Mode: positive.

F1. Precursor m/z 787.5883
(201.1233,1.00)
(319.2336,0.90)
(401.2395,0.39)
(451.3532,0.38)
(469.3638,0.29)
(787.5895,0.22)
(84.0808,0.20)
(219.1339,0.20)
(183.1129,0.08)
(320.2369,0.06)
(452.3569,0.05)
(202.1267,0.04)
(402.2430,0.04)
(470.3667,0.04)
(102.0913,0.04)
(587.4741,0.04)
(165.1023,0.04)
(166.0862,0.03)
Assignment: Level 3: related to the [M+H]+ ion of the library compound, CCCCCCCCCCCCCC(=O)N(O)CCCCCNC(=O)CCC(=O)N(O)CCCCCNC(=O)CCC(=O)N(O)CCCCCN, with +C3H6O (+58.0419 Da). Likely C40H78N6O9, observed as [M+H]+. Treat the relationship as a lead only. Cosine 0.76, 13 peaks. It comes off at 9.5 min.
Peak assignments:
- 787.5895: C40H79N6O9+ (precursor)
- 587.4741: C31H63N4O6+
- 469.3638: C26H49N2O5+
- 401.2395: C18H33N4O6+
- 201.1233: C9H17N2O3+
- 183.1129: C9H15N2O2+
- 165.1023: C9H13N2O+

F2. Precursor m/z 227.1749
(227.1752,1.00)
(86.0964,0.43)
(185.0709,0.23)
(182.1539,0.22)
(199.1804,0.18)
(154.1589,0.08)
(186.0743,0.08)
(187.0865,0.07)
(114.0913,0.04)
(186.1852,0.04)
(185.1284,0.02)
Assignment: Likely formula C12H22N2O2 ([M+H]+, ion C12H23N2O2+). Likely class: Carboxylic acids and derivatives. It comes off at 9.5 min.
Peak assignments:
- 227.1752: C12H23N2O2+ (precursor)
- 199.1804: C11H23N2O+ (loss of CO)
- 185.1284: C9H17N2O2+ (loss of C3H6)
- 182.1539: C11H20NO+ (loss of CH3NO)
- 154.1589: C10H20N+ (loss of C2H3NO2)
- 114.0913: C6H12NO+
- 86.0964: C5H12N+
Possible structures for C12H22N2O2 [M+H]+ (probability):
- Cyclo(L-leucyl-leucyl), CC(C)CC1NC(=O)C(CC(C)C)NC1=O (0.51)
- Cyclo-(Leu-Ile), CCC(C)C1N=C(O)C(CC(C)C)N=C1O (0.04)
- other (0.45)

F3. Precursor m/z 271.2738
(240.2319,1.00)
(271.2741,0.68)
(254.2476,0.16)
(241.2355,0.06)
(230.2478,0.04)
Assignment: Likely formula C16H34N2O ([M+H]+, ion C16H35N2O+). It comes off at 9.5 min.
Peak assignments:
- 271.2741: C16H35N2O+ (precursor)
- 254.2476: C16H32NO+ (loss of NH3)
- 240.2319: C15H30NO+ (loss of CH5N)
- 230.2478: C14H32NO+ (loss of C2H3N)
Possible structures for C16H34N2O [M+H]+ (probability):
- N-[3-(methylamino)propyl]dodecanamide, CCCCCCCCCCCC(=O)NCCCNC (0.30)
- N-(3-aminopropyl)-N-methyldodecanamide, CCCCCCCCCCCC(=O)N(C)CCCN (0.07)
- other (0.63)

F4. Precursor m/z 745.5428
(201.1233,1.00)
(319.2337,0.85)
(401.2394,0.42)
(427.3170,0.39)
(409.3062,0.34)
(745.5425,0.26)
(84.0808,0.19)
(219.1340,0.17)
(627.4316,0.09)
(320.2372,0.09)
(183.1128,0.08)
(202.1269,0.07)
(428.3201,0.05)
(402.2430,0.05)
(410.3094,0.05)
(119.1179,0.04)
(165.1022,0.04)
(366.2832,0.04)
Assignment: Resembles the [M+H]+ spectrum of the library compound (CCCCCCCCCCCCCC(=O)N(O)CCCCCNC(=O)CCC(=O)N(O)CCCCCNC(=O)CCC(=O)N(O)CCCCCN, m/z 729.5484); the precursor differs by +O. Ion C37H73N6O9+, neutral C37H72N6O9. The link is tentative. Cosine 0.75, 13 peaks. It comes off at 9.5 min.
Peak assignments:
- 745.5425: C37H73N6O9+ (precursor)
- 627.4316: C32H59N4O8+
- 427.3170: C23H43N2O5+
- 401.2394: C18H33N4O6+
- 201.1233: C9H17N2O3+
- 183.1128: C9H15N2O2+
- 165.1022: C9H13N2O+

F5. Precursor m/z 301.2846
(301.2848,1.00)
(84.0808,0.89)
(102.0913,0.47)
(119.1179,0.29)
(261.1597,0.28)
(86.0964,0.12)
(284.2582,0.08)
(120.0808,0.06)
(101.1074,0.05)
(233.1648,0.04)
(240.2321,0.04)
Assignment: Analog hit: Lys-C12:0 | CCCCCCCCCCCC(=O)NC(CCCCN)C(=O)O | [M+H]+ | delta -27.9949 | -CO. So [M+H]+ of C17H36N2O2. The scaffold is a hypothesis. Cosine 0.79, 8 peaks. It comes off at 9.5 min.
Peak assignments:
- 301.2848: C17H37N2O2+ (precursor)
- 119.1179: C5H15N2O+
- 102.0913: C5H12NO+
- 101.1074: C5H13N2+
- 84.0808: C5H10N+

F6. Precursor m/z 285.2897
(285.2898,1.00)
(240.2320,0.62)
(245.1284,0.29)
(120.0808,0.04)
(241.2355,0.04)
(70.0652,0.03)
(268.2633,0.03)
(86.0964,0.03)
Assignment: Composition C17H37N2O+; not identified further. It comes off at 9.6 min.
Peak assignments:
- 285.2898: C17H37N2O+ (precursor)
- 268.2633: C17H34NO+ (loss of NH3)
- 240.2320: C15H30NO+ (loss of C2H7N)
- 86.0964: C5H12N+
- 70.0652: C4H8N+
Possible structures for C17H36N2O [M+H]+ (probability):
- N-[3-(Dimethylamino)propyl]dodecanamide, CCCCCCCCCCCC(=O)NCCCN(C)C (0.20)
- N-[2-(dimethylamino)ethyl]tridecanamide, CCCCCCCCCCCCC(=O)NCCN(C)C (0.03)
- other (0.77)

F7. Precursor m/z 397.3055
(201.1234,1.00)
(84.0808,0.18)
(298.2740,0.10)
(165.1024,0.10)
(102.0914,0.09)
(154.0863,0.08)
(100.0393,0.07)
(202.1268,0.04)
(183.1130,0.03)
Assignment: Ion formula probably C22H41N2O4+. It comes off at 9.6 min.
Peak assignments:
- 298.2740: C18H36NO2+ (loss of C4H5NO2)
- 201.1234: C9H17N2O3+
- 165.1024: C9H13N2O+
- 154.0863: C8H12NO2+
- 102.0914: C5H12NO+
- 100.0393: C4H6NO2+
- 84.0808: C5H10N+

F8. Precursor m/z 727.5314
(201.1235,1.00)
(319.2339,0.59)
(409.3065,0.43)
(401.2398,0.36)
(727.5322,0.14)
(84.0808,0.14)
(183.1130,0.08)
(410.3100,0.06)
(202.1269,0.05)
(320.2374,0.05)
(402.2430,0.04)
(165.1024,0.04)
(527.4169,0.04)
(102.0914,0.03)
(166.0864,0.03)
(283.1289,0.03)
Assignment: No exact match. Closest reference: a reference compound, CCCCCCCCCCCCCC(=O)N(O)CCCCCNC(=O)CCC(=O)N(O)CCCCCNC(=O)CCC(=O)N(O)CCCCCN ([M+H]+ 729.5484), shifted by -2.0157 (-H2). Ion C37H71N6O8+, neutral C37H70N6O8. Probably two fewer hydrogens (one more ring or double bond); the site is not known. The scaffold is a hypothesis. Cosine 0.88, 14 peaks. It comes off at 9.6 min.
Peak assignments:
- 727.5322: C37H71N6O8+ (precursor)
- 527.4169: C28H55N4O5+
- 409.3065: C23H41N2O4+
- 401.2398: C18H33N4O6+
- 283.1289: C13H19N2O5+
- 201.1235: C9H17N2O3+
- 183.1130: C9H15N2O2+
- 165.1024: C9H13N2O+

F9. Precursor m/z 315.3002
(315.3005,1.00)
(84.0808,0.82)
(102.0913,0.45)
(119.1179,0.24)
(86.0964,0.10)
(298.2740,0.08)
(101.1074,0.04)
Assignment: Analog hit: Lys-C13:0 | CCCCCCCCCCCCC(=O)NC(CCCCN)C(=O)O | [M+H]+ | delta -27.9949 | -CO. So [M+H]+ of C18H38N2O2. The scaffold is a hypothesis. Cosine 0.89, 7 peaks. It comes off at 9.7 min.
Peak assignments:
- 315.3005: C18H39N2O2+ (precursor)
- 119.1179: C5H15N2O+
- 102.0913: C5H12NO+
- 101.1074: C5H13N2+
- 84.0808: C5H10N+

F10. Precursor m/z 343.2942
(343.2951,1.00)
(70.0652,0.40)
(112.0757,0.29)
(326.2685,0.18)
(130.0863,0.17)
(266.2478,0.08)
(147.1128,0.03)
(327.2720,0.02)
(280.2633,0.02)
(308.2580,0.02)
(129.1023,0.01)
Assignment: Composition C19H39N2O3+; not identified further. It comes off at 9.7 min.
Peak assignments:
- 343.2951: C19H39N2O3+ (precursor)
- 326.2685: C19H36NO3+ (loss of NH3)
- 280.2633: C18H34NO+ (loss of CH5NO2)
- 266.2478: C17H32NO+ (loss of C2H7NO2)
- 147.1128: C6H15N2O2+
- 130.0863: C6H12NO2+
- 112.0757: C6H10NO+
- 70.0652: C4H8N+

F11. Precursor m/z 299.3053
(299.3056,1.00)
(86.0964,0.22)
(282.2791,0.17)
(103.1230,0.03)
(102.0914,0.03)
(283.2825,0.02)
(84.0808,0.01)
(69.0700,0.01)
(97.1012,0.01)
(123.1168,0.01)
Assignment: Likely formula C18H38N2O ([M+H]+, ion C18H39N2O+). Likely class: Fatty Acyls. It comes off at 9.7 min.
Peak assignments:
- 299.3056: C18H39N2O+ (precursor)
- 282.2791: C18H36NO+ (loss of NH3)
- 103.1230: C5H15N2+
- 102.0914: C5H12NO+
- 86.0964: C5H12N+
- 84.0808: C5H10N+
- 69.0700: C5H9+
Possible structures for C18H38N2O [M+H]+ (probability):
- CCCCCCCCCCCCC(=O)NCCCCCN (in silico) (0.17)
- other (0.83)

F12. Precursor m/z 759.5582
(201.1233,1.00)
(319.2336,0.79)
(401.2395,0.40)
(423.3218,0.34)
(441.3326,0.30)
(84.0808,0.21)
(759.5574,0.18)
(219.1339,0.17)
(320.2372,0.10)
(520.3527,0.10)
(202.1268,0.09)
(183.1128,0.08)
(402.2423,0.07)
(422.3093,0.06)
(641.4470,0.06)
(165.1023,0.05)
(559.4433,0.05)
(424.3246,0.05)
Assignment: Best formula C38H74N6O9 as [M+H]+; not identified further. It comes off at 9.7 min.
Peak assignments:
- 759.5574: C38H75N6O9+ (precursor)
- 641.4470: C33H61N4O8+
- 559.4433: C29H59N4O6+
- 441.3326: C24H45N2O5+
- 423.3218: C24H43N2O4+
- 401.2395: C18H33N4O6+
- 319.2336: C14H31N4O4+
- 219.1339: C9H19N2O4+
- 201.1233: C9H17N2O3+
- 183.1128: C9H15N2O2+
- 165.1023: C9H13N2O+
- 84.0808: C5H10N+

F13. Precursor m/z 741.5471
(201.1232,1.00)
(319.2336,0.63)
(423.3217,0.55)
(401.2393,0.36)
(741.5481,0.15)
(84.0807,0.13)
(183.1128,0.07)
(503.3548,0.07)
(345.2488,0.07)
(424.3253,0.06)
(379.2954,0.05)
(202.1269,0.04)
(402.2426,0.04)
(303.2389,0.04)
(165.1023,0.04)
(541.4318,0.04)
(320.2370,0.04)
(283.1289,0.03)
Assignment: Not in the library, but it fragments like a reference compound (CCCCCCCCCCCCCC(=O)N(O)CCCCCNC(=O)CCC(=O)N(O)CCCCCNC(=O)CCC(=O)N(O)CCCCCN) offset by +12.0000 = +C. Formula C38H72N6O8, [M+H]+. The link is tentative. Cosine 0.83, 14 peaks. It comes off at 9.8 min.
Peak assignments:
- 741.5481: C38H73N6O8+ (precursor)
- 423.3217: C24H43N2O4+
- 401.2393: C18H33N4O6+
- 283.1289: C13H19N2O5+
- 201.1232: C9H17N2O3+
- 183.1128: C9H15N2O2+
- 165.1023: C9H13N2O+

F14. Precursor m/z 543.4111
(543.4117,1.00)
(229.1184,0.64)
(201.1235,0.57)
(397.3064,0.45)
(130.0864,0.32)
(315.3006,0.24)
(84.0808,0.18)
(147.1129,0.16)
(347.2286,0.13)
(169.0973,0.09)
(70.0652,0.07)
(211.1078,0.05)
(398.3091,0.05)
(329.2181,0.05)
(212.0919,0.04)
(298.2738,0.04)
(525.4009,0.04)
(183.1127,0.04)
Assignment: Likely formula C28H54N4O6 ([M+H]+, ion C28H55N4O6+). It comes off at 9.8 min.
Peak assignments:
- 543.4117: C28H55N4O6+ (precursor)
- 525.4009: C28H53N4O5+ (loss of H2O)
- 397.3064: C22H41N2O4+
- 347.2286: C15H31N4O5+
- 329.2181: C15H29N4O4+
- 315.3006: C18H39N2O2+
- 298.2738: C18H36NO2+
- 229.1184: C10H17N2O4+
- 212.0919: C10H14NO4+
- 211.1078: C10H15N2O3+
- 201.1235: C9H17N2O3+
- 183.1127: C9H15N2O2+
- 169.0973: C8H13N2O2+
- 147.1129: C6H15N2O2+
- 130.0864: C6H12NO2+
- 84.0808: C5H10N+
- 70.0652: C4H8N+

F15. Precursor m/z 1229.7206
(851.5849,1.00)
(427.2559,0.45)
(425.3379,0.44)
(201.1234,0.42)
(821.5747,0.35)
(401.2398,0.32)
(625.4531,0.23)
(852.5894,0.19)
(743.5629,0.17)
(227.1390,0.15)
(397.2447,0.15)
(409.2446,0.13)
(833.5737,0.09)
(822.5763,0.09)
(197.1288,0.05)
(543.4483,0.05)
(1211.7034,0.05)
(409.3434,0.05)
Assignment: No annotation. It comes off at 9.8 min.

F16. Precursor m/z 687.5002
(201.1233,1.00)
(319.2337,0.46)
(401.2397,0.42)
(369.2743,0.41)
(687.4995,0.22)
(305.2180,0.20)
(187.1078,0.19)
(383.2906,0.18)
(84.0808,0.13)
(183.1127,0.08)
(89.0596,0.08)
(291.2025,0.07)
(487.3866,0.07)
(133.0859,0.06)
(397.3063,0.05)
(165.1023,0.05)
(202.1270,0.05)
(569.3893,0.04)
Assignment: Likely formula C34H66N6O8 ([M+H]+, ion C34H67N6O8+). Likely class: Fatty Acyls. It comes off at 9.8 min.
Peak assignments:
- 687.4995: C34H67N6O8+ (precursor)
- 569.3893: C29H53N4O7+
- 401.2397: C18H33N4O6+
- 397.3063: C22H41N2O4+
- 383.2906: C21H39N2O4+
- 369.2743: C20H37N2O4+
- 319.2337: C14H31N4O4+
- 305.2180: C13H29N4O4+
- 291.2025: C12H27N4O4+
- 201.1233: C9H17N2O3+
- 187.1078: C8H15N2O3+
- 183.1127: C9H15N2O2+
- 165.1023: C9H13N2O+
- 84.0808: C5H10N+
Possible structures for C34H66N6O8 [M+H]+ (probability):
- CC(C)CCCCCCCC(=O)N(O)CCCCCNC(=O)CCC(=O)N(O)CCCCCNC(=O)CCC(=O)N(O)CCCCCN (in silico) (0.14)
- CCCCCCCCCCC(=O)N(O)CCCCCNC(=O)CCC(=O)N(O)CCCCCNC(=O)CCC(=O)N(O)CCCCCN (in silico) (0.08)
- other (0.78)

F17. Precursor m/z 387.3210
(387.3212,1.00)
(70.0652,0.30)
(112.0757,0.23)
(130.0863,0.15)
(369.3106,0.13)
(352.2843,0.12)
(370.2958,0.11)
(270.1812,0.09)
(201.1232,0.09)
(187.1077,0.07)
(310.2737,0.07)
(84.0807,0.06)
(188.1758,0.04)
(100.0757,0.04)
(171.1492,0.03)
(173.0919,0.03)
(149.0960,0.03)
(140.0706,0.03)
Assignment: Likely formula C21H42N2O4 ([M+H]+, ion C21H43N2O4+). It comes off at 9.8 min.
Peak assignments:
- 387.3212: C21H43N2O4+ (precursor)
- 370.2958: C21H40NO4+ (loss of NH3)
- 369.3106: C21H41N2O3+ (loss of H2O)
- 352.2843: C21H38NO3+ (loss of H2O + NH3)
- 310.2737: C19H36NO2+ (loss of C2H7NO2)
- 201.1232: C9H17N2O3+
- 187.1077: C8H15N2O3+
- 173.0919: C7H13N2O3+
- 171.1492: C9H19N2O+
- 149.0960: C10H13O+
- 140.0706: C7H10NO2+
- 130.0863: C6H12NO2+
- 112.0757: C6H10NO+
- 100.0757: C5H10NO+
- 84.0807: C5H10N+
- 70.0652: C4H8N+

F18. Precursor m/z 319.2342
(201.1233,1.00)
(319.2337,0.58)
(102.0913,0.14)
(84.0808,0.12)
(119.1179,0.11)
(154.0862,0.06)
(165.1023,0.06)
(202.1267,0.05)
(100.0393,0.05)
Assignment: Composition C14H31N4O4+; not identified further. Possibly formed in the source. It comes off at 9.8 min.
Peak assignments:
- 319.2337: C14H31N4O4+ (precursor)
- 201.1233: C9H17N2O3+
- 165.1023: C9H13N2O+
- 154.0862: C8H12NO2+
- 119.1179: C5H15N2O+
- 102.0913: C5H12NO+
- 100.0393: C4H6NO2+
- 84.0808: C5H10N+

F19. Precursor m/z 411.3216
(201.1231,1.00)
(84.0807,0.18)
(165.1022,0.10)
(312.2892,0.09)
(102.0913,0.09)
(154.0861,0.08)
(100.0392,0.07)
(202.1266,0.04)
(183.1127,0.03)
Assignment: Composition C23H43N2O4+; not identified further. It comes off at 9.8 min.
Peak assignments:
- 312.2892: C19H38NO2+ (loss of C4H5NO2)
- 201.1231: C9H17N2O3+
- 165.1022: C9H13N2O+
- 154.0861: C8H12NO2+
- 102.0913: C5H12NO+
- 100.0392: C4H6NO2+
- 84.0807: C5H10N+

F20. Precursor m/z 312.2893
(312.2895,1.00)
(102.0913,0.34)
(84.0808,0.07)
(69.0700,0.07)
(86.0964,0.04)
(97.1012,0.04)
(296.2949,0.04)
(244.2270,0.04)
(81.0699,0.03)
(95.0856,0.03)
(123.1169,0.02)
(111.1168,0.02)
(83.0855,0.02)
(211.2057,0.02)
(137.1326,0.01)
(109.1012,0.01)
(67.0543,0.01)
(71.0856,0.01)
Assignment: Composition C19H38NO2+; not identified further. It comes off at 9.9 min.
Peak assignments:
- 312.2895: C19H38NO2+ (precursor)
- 244.2270: C14H30NO2+ (loss of C5H8)
- 211.2057: C14H27O+
- 137.1326: C10H17+
- 123.1169: C9H15+
- 111.1168: C8H15+
- 109.1012: C8H13+
- 102.0913: C5H12NO+
- 97.1012: C7H13+
- 95.0856: C7H11+
- 86.0964: C5H12N+
- 84.0808: C5H10N+
- 83.0855: C6H11+
- 81.0699: C6H9+
- 69.0700: C5H9+
- 67.0543: C5H7+

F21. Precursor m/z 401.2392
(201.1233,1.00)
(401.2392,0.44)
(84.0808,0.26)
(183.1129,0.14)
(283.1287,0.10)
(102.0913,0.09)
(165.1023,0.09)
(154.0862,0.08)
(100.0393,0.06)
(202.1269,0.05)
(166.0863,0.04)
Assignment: Formula C18H32N4O6, ion [M+H]+. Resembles Bisucaberin (C1CCCCNC(=O)CCC(=O)N(O)CCCCCNC(=O)CCC(=O)N1O) but not peak for peak; possibly an isomer. Compound class: Macrolactams. It comes off at 9.9 min.
Peak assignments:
- 401.2392: C18H33N4O6+ (precursor)
- 283.1287: C13H19N2O5+
- 201.1233: C9H17N2O3+
- 183.1129: C9H15N2O2+
- 166.0863: C9H12NO2+
- 165.1023: C9H13N2O+
- 154.0862: C8H12NO2+
- 100.0393: C4H6NO2+

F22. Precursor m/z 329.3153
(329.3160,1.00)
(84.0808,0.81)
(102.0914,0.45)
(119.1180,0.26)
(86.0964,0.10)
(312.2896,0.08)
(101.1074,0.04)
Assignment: Level 3: related to the [M+H]+ ion of Lys-C14:0, CCCCCCCCCCCCCC(=O)NC(CCCCN)C(=O)O, with -CO (-27.9949 Da). Ion C19H41N2O2+, neutral C19H40N2O2. The formula is firmer than the structure. It comes off at 9.9 min.
Peak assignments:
- 329.3160: C19H41N2O2+ (precursor)
- 119.1180: C5H15N2O+
- 102.0914: C5H12NO+
- 101.1074: C5H13N2+
- 84.0808: C5H10N+

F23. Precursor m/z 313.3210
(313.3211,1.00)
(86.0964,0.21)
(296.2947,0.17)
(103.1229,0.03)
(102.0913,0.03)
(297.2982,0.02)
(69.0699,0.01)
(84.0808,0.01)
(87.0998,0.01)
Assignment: Level 3: C19H40N2O | [M+H]+ | CCCCCCCCCCCCCC(=O)NCCCCCN or isomer Branching and double-bond position are not determined by this spectrum. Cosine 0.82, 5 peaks. It comes off at 9.9 min.
Peak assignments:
- 313.3211: C19H41N2O+ (precursor)
- 296.2947: C19H38NO+ (loss of NH3)
- 103.1229: C5H15N2+
- 86.0964: C5H12N+
- 69.0699: C5H9+

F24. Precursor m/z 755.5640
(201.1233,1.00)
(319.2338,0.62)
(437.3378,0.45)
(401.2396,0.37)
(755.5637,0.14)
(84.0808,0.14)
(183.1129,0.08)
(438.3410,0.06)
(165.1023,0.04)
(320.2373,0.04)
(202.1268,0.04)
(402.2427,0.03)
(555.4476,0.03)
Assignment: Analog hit: a known compound | CCCCCCCCCCCCCC(=O)N(O)CCCCCNC(=O)CCC(=O)N(O)CCCCCNC(=O)CCC(=O)N(O)CCCCCN | [M+H]+ | delta +26.0157 | +C2H2. So [M+H]+ of C39H74N6O8. Suggests C2H2 more (two carbons and a double bond). The scaffold is a hypothesis. It comes off at 10.0 min.
Peak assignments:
- 755.5637: C39H75N6O8+ (precursor)
- 437.3378: C25H45N2O4+
- 401.2396: C18H33N4O6+
- 201.1233: C9H17N2O3+
- 183.1129: C9H15N2O2+
- 165.1023: C9H13N2O+

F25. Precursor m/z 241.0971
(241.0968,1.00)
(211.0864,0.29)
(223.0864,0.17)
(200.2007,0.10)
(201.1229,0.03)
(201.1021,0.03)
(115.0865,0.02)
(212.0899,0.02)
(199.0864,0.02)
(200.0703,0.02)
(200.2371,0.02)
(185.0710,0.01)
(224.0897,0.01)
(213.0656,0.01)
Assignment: Likely formula C14H12N2O2 ([M+H]+, ion C14H13N2O2+). It comes off at 10.0 min.
Peak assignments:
- 241.0968: C14H13N2O2+ (precursor)
- 223.0864: C14H11N2O+ (loss of H2O)
- 211.0864: C13H11N2O+ (loss of CH2O)
- 200.0703: C12H10NO2+ (loss of C2H3N)
- 199.0864: C12H11N2O+ (loss of C2H2O)
- 185.0710: C11H9N2O+ (loss of C3H4O)
Possible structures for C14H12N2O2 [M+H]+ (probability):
- 3-hydroxy-1-(9H-pyrido[3,4-b]indol-1-yl)propan-1-one, O=C(CCO)c1nccc2c1[nH]c1ccccc12 (in silico) (0.21)
- other (0.79)

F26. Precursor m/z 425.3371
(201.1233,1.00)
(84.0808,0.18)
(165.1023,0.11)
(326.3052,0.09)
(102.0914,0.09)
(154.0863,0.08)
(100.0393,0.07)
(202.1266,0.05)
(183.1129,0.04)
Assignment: Ion formula probably C24H45N2O4+. It comes off at 10.1 min.
Peak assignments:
- 326.3052: C20H40NO2+ (loss of C4H5NO2)
- 201.1233: C9H17N2O3+
- 165.1023: C9H13N2O+
- 154.0863: C8H12NO2+
- 102.0914: C5H12NO+
- 100.0393: C4H6NO2+
- 84.0808: C5H10N+

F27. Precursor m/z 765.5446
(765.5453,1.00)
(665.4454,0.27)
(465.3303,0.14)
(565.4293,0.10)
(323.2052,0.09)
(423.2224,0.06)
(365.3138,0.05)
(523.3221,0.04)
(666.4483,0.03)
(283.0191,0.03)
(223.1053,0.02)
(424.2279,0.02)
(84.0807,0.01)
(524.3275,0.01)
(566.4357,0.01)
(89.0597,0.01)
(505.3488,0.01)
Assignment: Likely formula C38H74N6O8 ([M+Na]+, ion C38H74N6NaO8+). Likely class: Fatty Acyls. This ion alone may not settle the call. It comes off at 10.1 min.
Peak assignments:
- 765.5453: C38H74N6NaO8+ (precursor)
- 665.4454: C33H62N4NaO8+
- 523.3221: C23H44N6NaO6+
- 465.3303: C24H46N2NaO5+
- 423.2224: C18H32N4NaO6+
- 365.3138: C20H42N2NaO2+
- 323.2052: C14H28N4NaO3+
- 223.1053: C9H16N2NaO3+
- 84.0807: C5H10N+

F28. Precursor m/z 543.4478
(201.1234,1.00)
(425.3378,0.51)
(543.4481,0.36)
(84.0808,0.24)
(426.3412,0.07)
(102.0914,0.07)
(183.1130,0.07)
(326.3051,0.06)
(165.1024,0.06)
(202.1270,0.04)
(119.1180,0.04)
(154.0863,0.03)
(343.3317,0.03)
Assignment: Likely formula C29H58N4O5 ([M+H]+, ion C29H59N4O5+). Likely class: Fatty Acyls. It comes off at 10.1 min.
Peak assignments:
- 543.4481: C29H59N4O5+ (precursor)
- 425.3378: C24H45N2O4+
- 326.3051: C20H40NO2+
- 201.1234: C9H17N2O3+
- 183.1130: C9H15N2O2+
- 165.1024: C9H13N2O+
- 102.0914: C5H12NO+
- 84.0808: C5H10N+
Possible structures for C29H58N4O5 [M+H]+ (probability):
- CC(C)CCCCCCCCCCCC(=O)N(O)CCCCCNC(=O)CCC(=O)N(O)CCCCCN (in silico) (0.16)
- CCCCCCCCCCCCCCC(=O)N(O)CCCCCNC(=O)CCC(=O)N(O)CCCCCN (in silico) (0.03)
- other (0.81)

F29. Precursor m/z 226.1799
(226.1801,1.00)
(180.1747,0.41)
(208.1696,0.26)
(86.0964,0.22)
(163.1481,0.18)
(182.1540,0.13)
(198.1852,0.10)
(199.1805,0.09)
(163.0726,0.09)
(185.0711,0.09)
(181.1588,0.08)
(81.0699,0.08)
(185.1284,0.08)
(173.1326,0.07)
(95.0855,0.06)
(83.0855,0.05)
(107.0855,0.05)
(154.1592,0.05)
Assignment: Composition C13H24NO2+; not identified further. It comes off at 10.1 min.
Peak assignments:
- 226.1801: C13H24NO2+ (precursor)
- 208.1696: C13H22NO+ (loss of H2O)
- 198.1852: C12H24NO+ (loss of CO)
- 182.1540: C11H20NO+ (loss of C2H4O)
- 181.1588: C12H21O+ (loss of CH3NO)
- 180.1747: C12H22N+ (loss of CH2O2)
- 173.1326: C13H17+ (loss of 2 H2O + NH3)
- 163.1481: C12H19+ (loss of CH5NO2)
- 154.1592: C10H20N+ (loss of C3H4O2)
- 107.0855: C8H11+
- 95.0855: C7H11+
- 86.0964: C5H12N+
- 83.0855: C6H11+
- 81.0699: C6H9+

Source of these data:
Organism or sample type: Micromonospora chokoriensis
Acquired on: Q Exactive
Sample metadata: method: Q Exactive; medium: A1 agar; extract: Bligh and Dyer extraction, lower layer, methanol reconstituted
Study: Micromonospora DesFerrioxamines
Accession: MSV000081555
